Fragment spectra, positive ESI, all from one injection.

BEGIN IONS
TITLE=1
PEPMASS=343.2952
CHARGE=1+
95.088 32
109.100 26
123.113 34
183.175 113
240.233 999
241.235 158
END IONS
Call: Composition C19H39N2O3+; not identified further. Likely class: Carboxylic acids and derivatives. (p = 1.00). Retention time: 313 s.
Peak formulas, by exact mass: 240.233 C15H30NO+; 183.175 C12H23O+

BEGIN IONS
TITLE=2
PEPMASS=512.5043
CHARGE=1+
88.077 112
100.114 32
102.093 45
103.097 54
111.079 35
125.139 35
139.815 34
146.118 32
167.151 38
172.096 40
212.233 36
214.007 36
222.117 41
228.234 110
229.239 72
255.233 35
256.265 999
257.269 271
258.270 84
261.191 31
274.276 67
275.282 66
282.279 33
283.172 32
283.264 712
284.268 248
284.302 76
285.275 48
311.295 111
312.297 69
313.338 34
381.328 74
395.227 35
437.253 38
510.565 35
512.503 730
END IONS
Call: Composition C32H66NO3+; not identified further. (p = 0.99). Retention time: 529 s.
Peak formulas, by exact mass: 512.503 precursor; 311.295 C20H39O2+; 283.264 C18H35O2+; 274.276 C16H36NO2+; 256.265 C16H34NO+; 228.234 C14H30NO+; 102.093 C5H12NO+; 88.077 C4H10NO+

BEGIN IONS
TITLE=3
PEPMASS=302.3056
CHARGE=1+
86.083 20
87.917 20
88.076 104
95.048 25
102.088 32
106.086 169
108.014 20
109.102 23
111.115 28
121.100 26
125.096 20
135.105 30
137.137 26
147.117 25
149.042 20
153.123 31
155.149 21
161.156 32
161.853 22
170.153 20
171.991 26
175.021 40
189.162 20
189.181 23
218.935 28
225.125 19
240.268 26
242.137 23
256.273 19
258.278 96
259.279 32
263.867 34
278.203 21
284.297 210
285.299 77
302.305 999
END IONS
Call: Composition C18H40NO2+; not identified further. (p = 0.97). Retention time: 353 s.
Possible structures (probability): stearic acid, CCCCCCCCCCCCCCCCCC(=O)O as [M+NH4]+, p=0.25; 2,2'-(Tetradecylimino)diethanol, CCCCCCCCCCCCCCN(CCO)CCO as [M+H]+, p=0.03; none of these, p=0.72
Peak formulas, by exact mass: 302.305 precursor; 284.297 C18H38NO+ (H2O lost); 258.278 C16H36NO+ (C2H4O lost); 240.268 C16H34N+ (C2H6O2 lost); 125.096 C8H13O+; 121.100 C9H13+; 109.102 C8H13+; 106.086 C4H12NO2+; 88.076 C4H10NO+

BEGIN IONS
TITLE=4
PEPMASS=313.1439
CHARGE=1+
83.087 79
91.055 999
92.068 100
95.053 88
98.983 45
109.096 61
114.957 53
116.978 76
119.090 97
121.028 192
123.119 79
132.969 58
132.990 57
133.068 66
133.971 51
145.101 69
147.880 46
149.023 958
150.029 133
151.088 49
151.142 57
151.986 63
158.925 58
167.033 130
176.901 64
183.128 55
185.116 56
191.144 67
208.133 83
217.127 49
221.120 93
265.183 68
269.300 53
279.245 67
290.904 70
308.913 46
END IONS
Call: C19H21O4+; most likely C19H20O4 as [M+H]+. No structure assigned. Likely class: Benzene and substituted derivatives. (p = 0.93). Retention time: 416 s.
Possible structures for C19H20O4 [M+H]+ (probability): Benzyl butyl phthalate, CCCCOC(=O)c1ccccc1C(=O)OCc1ccccc1, p=0.25; Neopentyl glycol dibenzoate, CC(C)(COC(=O)c1ccccc1)COC(=O)c1ccccc1, p=0.06; none of these, p=0.69
Peak formulas, by exact mass: 221.120 C13H17O3+ (C6H4O lost); 167.033 C8H7O4+; 149.023 C8H5O3+; 145.101 C11H13+; 121.028 C7H5O2+; 91.055 C7H7+; 83.087 C6H11+

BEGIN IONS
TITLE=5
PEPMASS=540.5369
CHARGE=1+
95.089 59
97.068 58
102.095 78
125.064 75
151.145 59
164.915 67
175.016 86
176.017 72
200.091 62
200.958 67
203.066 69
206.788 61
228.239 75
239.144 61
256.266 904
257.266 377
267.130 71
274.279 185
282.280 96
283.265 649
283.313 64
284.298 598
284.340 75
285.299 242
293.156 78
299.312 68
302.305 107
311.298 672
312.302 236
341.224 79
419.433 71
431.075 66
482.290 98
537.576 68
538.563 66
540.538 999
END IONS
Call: Composition C34H70NO3+; not identified further. (p = 0.99). Retention time: 557 s.
Peak formulas, by exact mass: 540.538 precursor; 311.298 C20H39O2+; 302.305 C18H40NO2+; 284.298 C18H38NO+; 283.265 C18H35O2+; 282.280 C18H36NO+; 256.266 C16H34NO+

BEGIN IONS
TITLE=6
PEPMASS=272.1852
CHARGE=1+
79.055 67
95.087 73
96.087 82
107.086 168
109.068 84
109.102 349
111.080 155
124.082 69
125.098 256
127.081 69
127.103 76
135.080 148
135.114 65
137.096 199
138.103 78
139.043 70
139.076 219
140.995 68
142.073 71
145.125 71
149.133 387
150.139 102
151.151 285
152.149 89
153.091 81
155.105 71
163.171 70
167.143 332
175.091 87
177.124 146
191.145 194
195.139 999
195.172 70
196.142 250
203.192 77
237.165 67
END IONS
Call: C14H26NO4+; most likely C14H22O4 as [M+NH4]+. No structure assigned. (p = 0.93). Retention time: 299 s.
Peak formulas, by exact mass: 195.139 C12H19O2+ (C2H7NO2 lost); 191.145 C13H19O+ (CH7NO3 lost); 167.143 C11H19O+; 153.091 C9H13O2+; 149.133 C11H17+; 139.076 C8H11O2+; 137.096 C9H13O+; 135.080 C9H11O+; 111.080 C7H11O+; 109.102 C8H13+; 107.086 C8H11+; 95.087 C7H11+; 79.055 C6H7+

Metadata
Mass spectrometer: maXis
Study design: Untargeted LC-MS metabolomics of human breast milk samples to detect maternal drugs and dietary compounds in milk. The runs are milk samples from mothers plus blanks; there is no experimental group design.
Run type: blank
Method: RPLC positive mode, maXis impact HD
Title: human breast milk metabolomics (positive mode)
